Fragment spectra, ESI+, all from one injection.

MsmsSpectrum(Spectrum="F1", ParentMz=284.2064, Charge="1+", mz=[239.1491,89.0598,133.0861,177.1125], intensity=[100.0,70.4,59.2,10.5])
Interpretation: Likely formula C12H26O6 ([M+NH4]+, ion C12H30NO6+). Likely class: Organooxygen compounds. Confidence 0.92. RT = 1.0 min.
Assigned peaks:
  89.0598: C4H9O2+
  133.0861: C6H13O3+
  239.1491: C10H23O6+ (loss of C2H7N)
Structure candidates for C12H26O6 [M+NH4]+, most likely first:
  40% 3,6,9,12,15-Pentaoxaheptadecan-1-ol, CCOCCOCCOCCOCCOCCO
  60% none of these

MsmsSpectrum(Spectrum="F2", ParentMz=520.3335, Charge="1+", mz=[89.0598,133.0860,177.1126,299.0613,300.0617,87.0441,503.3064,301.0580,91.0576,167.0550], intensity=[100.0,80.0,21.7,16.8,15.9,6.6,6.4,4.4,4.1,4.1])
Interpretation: Tentative: undecaethylene glycol (C22H46O12, [M+NH4]+), O(CCO)CCOCCOCCOCCOCCOCCOCCOCCOCCOCCO, or a close isomer. (Organic oxygen compounds / Organooxygen compounds). RT = 2.3 min.
Assigned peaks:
  87.0441: C4H7O2+
  89.0598: C4H9O2+
  133.0860: C6H13O3+
  177.1126: C8H17O4+
  503.3064: C22H47O12+ (loss of NH3)

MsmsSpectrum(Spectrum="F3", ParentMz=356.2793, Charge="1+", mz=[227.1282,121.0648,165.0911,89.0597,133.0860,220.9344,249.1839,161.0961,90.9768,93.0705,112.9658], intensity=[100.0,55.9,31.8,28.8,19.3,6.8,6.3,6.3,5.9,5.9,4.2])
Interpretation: Likely formula C20H34O4 ([M+NH4]+, ion C20H38NO4+). Confidence 0.97. RT = 2.9 min.
Assigned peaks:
  93.0705: C7H9+
  121.0648: C8H9O+
  161.0961: C11H13O+
  165.0911: C10H13O2+
  227.1282: C12H19O4+
Structure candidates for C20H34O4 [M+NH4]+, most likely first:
  12% CC(C)(C)CC(C)(C)c1ccc(OCCOCCOCCO)cc1
  6% CCCCCC(C)(C)c1ccc(OCCOCCOCCO)cc1
  82% none of these

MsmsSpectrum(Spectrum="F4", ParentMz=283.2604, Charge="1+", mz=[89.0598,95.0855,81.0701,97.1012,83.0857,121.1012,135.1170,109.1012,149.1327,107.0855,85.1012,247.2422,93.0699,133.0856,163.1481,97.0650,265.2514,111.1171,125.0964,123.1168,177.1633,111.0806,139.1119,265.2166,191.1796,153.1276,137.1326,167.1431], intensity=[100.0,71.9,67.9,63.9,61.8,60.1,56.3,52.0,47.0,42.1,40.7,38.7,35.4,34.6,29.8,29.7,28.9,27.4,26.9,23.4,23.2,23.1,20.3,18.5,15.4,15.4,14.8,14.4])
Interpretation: Composition C18H35O2+; not identified further. Confidence 1.00. RT = 0.5 min.
Assigned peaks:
  81.0701: C6H9+
  83.0857: C6H11+
  85.1012: C6H13+
  93.0699: C7H9+
  95.0855: C7H11+
  97.0650: C6H9O+
  97.1012: C7H13+
  107.0855: C8H11+
  109.1012: C8H13+
  111.0806: C7H11O+
  111.1171: C8H15+
  121.1012: C9H13+
  123.1168: C9H15+
  125.0964: C8H13O+
  135.1170: C10H15+
  137.1326: C10H17+
  139.1119: C9H15O+
  149.1327: C11H17+
  153.1276: C10H17O+
  167.1431: C11H19O+
  247.2422: C18H31+ (loss of 2 H2O)
  265.2514: C18H33O+ (loss of H2O)

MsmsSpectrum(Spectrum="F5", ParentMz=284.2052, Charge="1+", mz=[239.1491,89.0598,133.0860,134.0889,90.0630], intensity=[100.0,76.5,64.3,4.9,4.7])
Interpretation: Likely formula C12H26O6 ([M+NH4]+, ion C12H30NO6+). Likely class: Organooxygen compounds. Confidence 0.92. RT = 1.5 min.
Assigned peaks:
  89.0598: C4H9O2+
  133.0860: C6H13O3+
  239.1491: C10H23O6+ (loss of C2H7N)
Structure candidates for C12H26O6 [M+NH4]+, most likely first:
  34% 3,6,9,12,15-Pentaoxaheptadecan-1-ol, CCOCCOCCOCCOCCOCCO
  66% none of these

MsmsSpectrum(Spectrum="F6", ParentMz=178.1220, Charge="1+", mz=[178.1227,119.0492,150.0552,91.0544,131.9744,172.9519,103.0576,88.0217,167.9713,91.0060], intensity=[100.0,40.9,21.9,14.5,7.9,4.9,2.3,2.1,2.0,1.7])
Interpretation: Composition C11H16NO+; not identified further. Confidence 1.00. RT = 3.2 min.
Assigned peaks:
  91.0544: C7H7+ (loss of C4H9NO)
  119.0492: C8H7O+ (loss of C3H9N)
  178.1227: C11H16NO+ precursor
Structure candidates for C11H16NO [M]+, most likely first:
  12% [(E)-2-(4-hydroxyphenyl)ethenyl]-trimethylazanium, C[N+](C)(C)C=Cc1ccc(O)cc1
  10% trimethyl(phenacyl)azanium, C[N+](C)(C)CC(=O)c1ccccc1
  6% trimethyl-(4-methylbenzoyl)azanium, Cc1ccc(C(=O)[N+](C)(C)C)cc1
  5% (2-formylphenyl)methyl-trimethylazanium, C[N+](C)(C)Cc1ccccc1C=O
  67% none of these

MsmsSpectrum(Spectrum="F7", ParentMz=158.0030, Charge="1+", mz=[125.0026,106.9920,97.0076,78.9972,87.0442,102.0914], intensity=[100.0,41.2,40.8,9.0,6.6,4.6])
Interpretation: No confident match or formula. RT = 2.3 min

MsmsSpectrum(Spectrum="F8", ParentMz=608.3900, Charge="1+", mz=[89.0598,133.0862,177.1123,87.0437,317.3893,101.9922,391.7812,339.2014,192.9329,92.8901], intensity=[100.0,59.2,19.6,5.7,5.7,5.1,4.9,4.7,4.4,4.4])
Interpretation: Best structure, with high confidence: HO-PEG13-OH, OCCOCCOCCOCCOCCOCCOCCOCCOCCOCCOCCOCCOCCO (C26H54O14, [M+NH4]+). Likely class: Organooxygen compounds. Confidence 0.95. RT = 2.5 min.
Assigned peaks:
  87.0437: C4H7O2+
  89.0598: C4H9O2+ from *CCOCCO
  133.0862: C6H13O3+ from *CCOCCOCCO
  177.1123: C8H17O4+ from *CCOCCOCCOCCO
Structure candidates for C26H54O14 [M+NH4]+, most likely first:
  95% HO-PEG13-OH, OCCOCCOCCOCCOCCOCCOCCOCCOCCOCCOCCOCCOCCO
  5% none of these

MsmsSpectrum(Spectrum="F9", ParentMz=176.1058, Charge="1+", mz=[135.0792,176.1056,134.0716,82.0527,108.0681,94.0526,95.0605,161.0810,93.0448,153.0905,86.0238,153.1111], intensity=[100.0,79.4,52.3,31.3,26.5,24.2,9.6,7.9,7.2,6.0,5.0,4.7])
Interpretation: Composition C9H15NNaO+; not identified further. This ion alone may not settle the call. Confidence 0.94. RT = 0.2 min

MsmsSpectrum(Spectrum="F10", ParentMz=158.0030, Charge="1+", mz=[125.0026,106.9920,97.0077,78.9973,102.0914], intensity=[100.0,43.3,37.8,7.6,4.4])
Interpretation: No annotation. RT = 1.4 min

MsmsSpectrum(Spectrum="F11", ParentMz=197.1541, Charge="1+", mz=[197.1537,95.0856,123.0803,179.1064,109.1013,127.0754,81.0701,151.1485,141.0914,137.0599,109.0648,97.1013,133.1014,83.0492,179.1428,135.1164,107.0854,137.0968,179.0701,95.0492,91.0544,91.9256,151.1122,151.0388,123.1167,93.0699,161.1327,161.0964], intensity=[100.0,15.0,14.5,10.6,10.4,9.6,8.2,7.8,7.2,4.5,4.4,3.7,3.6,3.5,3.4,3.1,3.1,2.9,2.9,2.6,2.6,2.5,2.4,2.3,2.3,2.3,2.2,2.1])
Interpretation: Composition C12H21O2+; not identified further. Confidence 0.99. RT = 1.3 min.
Assigned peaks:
  81.0701: C6H9+
  83.0492: C5H7O+
  91.0544: C7H7+
  93.0699: C7H9+
  95.0492: C6H7O+
  95.0856: C7H11+
  97.1013: C7H13+
  107.0854: C8H11+ (loss of C4H10O2)
  109.0648: C7H9O+ (loss of C5H12O)
  109.1013: C8H13+ (loss of C4H8O2)
  123.0803: C8H11O+ (loss of C4H10O)
  123.1167: C9H15+ (loss of C3H6O2)
  127.0754: C7H11O2+ (loss of C5H10)
  133.1014: C10H13+ (loss of C2H8O2)
  135.1164: C10H15+ (loss of C2H6O2)
  137.0968: C9H13O+ (loss of C3H8O)
  141.0914: C8H13O2+ (loss of C4H8)
  151.1122: C10H15O+ (loss of C2H6O)
  151.1485: C11H19+ (loss of CH2O2)
  161.1327: C12H17+ (loss of 2 H2O)
  179.1428: C12H19O+ (loss of H2O)
  197.1537: C12H21O2+ precursor

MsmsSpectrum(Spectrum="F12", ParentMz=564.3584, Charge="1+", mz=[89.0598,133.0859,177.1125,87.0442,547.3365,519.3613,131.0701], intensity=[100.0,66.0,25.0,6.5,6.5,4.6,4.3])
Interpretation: Level 3: C24H50O13 | [M+NH4]+ | dodecaethylene glycol or isomer | OCCOCCOCCOCCOCCOCCOCCOCCOCCOCCOCCOCCO. Compound class: Organic oxygen compounds > Organooxygen compounds. RT = 2.3 min.
Assigned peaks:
  87.0442: C4H7O2+
  89.0598: C4H9O2+
  131.0701: C6H11O3+
  133.0859: C6H13O3+
  177.1125: C8H17O4+
  547.3365: C24H51O13+ (loss of NH3)

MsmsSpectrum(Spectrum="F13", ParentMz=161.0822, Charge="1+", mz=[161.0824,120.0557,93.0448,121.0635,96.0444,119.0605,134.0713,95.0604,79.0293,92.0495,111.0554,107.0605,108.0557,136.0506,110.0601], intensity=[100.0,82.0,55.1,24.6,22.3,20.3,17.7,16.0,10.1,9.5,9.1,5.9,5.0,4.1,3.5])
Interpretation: Composition C8H9N4+; not identified further. Confidence 1.00. RT = 0.0 min.
Assigned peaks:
  79.0293: C4H3N2+ (loss of C4H6N2)
  92.0495: C6H6N+ (loss of C2H3N3)
  93.0448: C5H5N2+ (loss of C3H4N2)
  95.0604: C5H7N2+ (loss of C3H2N2)
  107.0605: C6H7N2+ (loss of C2H2N2)
  108.0557: C5H6N3+ (loss of C3H3N)
  119.0605: C7H7N2+ (loss of CH2N2)
  120.0557: C6H6N3+ (loss of C2H3N)
  134.0713: C7H8N3+ (loss of HCN)
  161.0824: C8H9N4+ precursor

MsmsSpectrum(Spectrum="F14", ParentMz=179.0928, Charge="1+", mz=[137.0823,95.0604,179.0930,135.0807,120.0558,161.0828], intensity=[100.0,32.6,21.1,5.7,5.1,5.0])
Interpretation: Likely formula C8H10N4O ([M+H]+, ion C8H11N4O+). Confidence 0.91. RT = 0.1 min.
Assigned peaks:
  95.0604: C5H7N2+ (loss of C3H4N2O)
  120.0558: C6H6N3+ (loss of C2H5NO)
  137.0823: C6H9N4+ (loss of C2H2O)
  161.0828: C8H9N4+ (loss of H2O)
  179.0930: C8H11N4O+ precursor

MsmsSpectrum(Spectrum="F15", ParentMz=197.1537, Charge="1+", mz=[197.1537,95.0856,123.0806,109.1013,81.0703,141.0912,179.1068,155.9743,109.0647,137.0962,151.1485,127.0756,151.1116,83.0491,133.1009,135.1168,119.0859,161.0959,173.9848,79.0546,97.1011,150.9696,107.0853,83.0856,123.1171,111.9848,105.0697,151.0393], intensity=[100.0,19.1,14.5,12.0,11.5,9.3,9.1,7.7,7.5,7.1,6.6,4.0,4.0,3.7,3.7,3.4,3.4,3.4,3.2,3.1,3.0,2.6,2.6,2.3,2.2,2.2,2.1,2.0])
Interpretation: Composition C12H21O2+; not identified further. Confidence 1.00. RT = 0.9 min.
Assigned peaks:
  79.0546: C6H7+
  81.0703: C6H9+
  83.0491: C5H7O+
  83.0856: C6H11+
  95.0856: C7H11+
  97.1011: C7H13+
  105.0697: C8H9+ (loss of C4H12O2)
  107.0853: C8H11+ (loss of C4H10O2)
  109.0647: C7H9O+ (loss of C5H12O)
  109.1013: C8H13+ (loss of C4H8O2)
  119.0859: C9H11+ (loss of C3H10O2)
  123.0806: C8H11O+ (loss of C4H10O)
  123.1171: C9H15+ (loss of C3H6O2)
  127.0756: C7H11O2+ (loss of C5H10)
  133.1009: C10H13+ (loss of C2H8O2)
  135.1168: C10H15+ (loss of C2H6O2)
  137.0962: C9H13O+ (loss of C3H8O)
  141.0912: C8H13O2+ (loss of C4H8)
  151.1116: C10H15O+ (loss of C2H6O)
  151.1485: C11H19+ (loss of CH2O2)
  197.1537: C12H21O2+ precursor

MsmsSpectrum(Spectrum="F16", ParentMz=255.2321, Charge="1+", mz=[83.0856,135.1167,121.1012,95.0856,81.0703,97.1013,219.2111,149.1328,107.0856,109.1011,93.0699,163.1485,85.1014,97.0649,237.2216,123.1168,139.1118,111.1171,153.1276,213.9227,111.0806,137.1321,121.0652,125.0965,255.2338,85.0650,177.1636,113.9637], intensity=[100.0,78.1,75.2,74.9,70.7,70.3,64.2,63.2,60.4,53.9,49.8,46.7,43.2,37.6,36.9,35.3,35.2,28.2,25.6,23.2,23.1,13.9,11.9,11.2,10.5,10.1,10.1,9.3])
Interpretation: Composition C16H31O2+; not identified further. Likely class: Fatty Acyls. Confidence 1.00. RT = 0.5 min.
Assigned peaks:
  81.0703: C6H9+
  83.0856: C6H11+
  85.0650: C5H9O+
  85.1014: C6H13+
  93.0699: C7H9+
  95.0856: C7H11+
  97.0649: C6H9O+
  97.1013: C7H13+
  107.0856: C8H11+
  109.1011: C8H13+
  111.0806: C7H11O+
  111.1171: C8H15+
  121.1012: C9H13+
  123.1168: C9H15+
  125.0965: C8H13O+
  135.1167: C10H15+
  137.1321: C10H17+
  139.1118: C9H15O+
  153.1276: C10H17O+
  177.1636: C13H21+ (loss of C3H10O2)
  219.2111: C16H27+ (loss of 2 H2O)
  237.2216: C16H29O+ (loss of H2O)
  255.2338: C16H31O2+ precursor

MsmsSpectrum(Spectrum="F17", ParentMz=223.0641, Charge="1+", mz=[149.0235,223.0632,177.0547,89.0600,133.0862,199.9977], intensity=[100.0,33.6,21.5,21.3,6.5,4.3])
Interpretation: No confident match or formula. RT = 1.5 min

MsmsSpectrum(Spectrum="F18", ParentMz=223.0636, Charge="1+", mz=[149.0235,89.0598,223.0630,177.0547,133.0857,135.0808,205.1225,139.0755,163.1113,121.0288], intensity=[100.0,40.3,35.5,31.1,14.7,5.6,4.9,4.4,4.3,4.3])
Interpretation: Unknown. RT = 0.8 min

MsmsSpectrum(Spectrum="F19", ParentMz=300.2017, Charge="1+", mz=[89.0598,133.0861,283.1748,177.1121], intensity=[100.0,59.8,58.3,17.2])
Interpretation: Hexaethylene glycol, OCCOCCOCCOCCOCCOCCO or a close isomer (C12H26O7, [M+NH4]+). Likely class: Organooxygen compounds. Confidence 0.94. RT = 0.7 min.
Assigned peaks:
  89.0598: C4H9O2+
  133.0861: C6H13O3+
  283.1748: C12H27O7+ (loss of NH3)
Structure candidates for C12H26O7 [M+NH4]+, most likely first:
  47% Hexaethylene glycol, OCCOCCOCCOCCOCCOCCO
  53% none of these

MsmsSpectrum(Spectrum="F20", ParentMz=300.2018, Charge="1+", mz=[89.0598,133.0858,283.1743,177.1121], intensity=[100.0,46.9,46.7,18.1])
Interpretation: Hexaethylene glycol, OCCOCCOCCOCCOCCOCCO or a close isomer (C12H26O7, [M+NH4]+). Likely class: Organooxygen compounds. Confidence 0.94. RT = 1.1 min.
Assigned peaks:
  89.0598: C4H9O2+
  133.0858: C6H13O3+
  283.1743: C12H27O7+ (loss of NH3)
Structure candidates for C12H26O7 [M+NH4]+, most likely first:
  47% Hexaethylene glycol, OCCOCCOCCOCCOCCOCCO
  53% none of these

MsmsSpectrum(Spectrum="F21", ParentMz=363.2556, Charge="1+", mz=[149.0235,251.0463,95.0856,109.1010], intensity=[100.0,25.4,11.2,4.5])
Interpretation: Likely formula C22H34O4 ([M+H]+, ion C22H35O4+). Likely class: Benzene and substituted derivatives. Confidence 0.97. RT = 0.5 min.
Assigned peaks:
  95.0856: C7H11+
  109.1010: C8H13+
  149.0235: C8H5O3+
Structure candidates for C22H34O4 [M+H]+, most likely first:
  9% Diheptyl phthalate, CCCCCCCOC(=O)c1ccccc1C(=O)OCCCCCCC
  5% 2-tetradecoxycarbonylbenzoic acid, CCCCCCCCCCCCCCOC(=O)c1ccccc1C(=O)O
  4% Diisoheptyl phthalate, CC(C)CCCCOC(=O)c1ccccc1C(=O)OCCCCC(C)C
  82% none of these

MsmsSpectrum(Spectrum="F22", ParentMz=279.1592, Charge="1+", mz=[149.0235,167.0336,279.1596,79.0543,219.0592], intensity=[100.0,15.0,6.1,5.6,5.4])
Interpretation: Likely formula C16H22O4 ([M+H]+, ion C16H23O4+). Likely class: Benzene and substituted derivatives. Confidence 0.98. RT = 0.4 min.
Assigned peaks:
  79.0543: C6H7+
  149.0235: C8H5O3+
  167.0336: C8H7O4+
  279.1596: C16H23O4+ precursor
Structure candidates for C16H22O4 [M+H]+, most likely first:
  30% Diisobutyl phthalate, CC(C)COC(=O)c1ccccc1C(=O)OCC(C)C
  6% Dibutyl phthalate, CCCCOC(=O)c1ccccc1C(=O)OCCCC
  4% Octyl hydrogen phthalate, CCCCCCCCOC(=O)c1ccccc1C(=O)O
  60% none of these

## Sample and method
Acquired on: Q-Exactive
Run type: blank
Dataset: Methylobacter Natural Product Discovery
Keywords: Natural Products, Mass spectrometry, MS/MS, Discovery
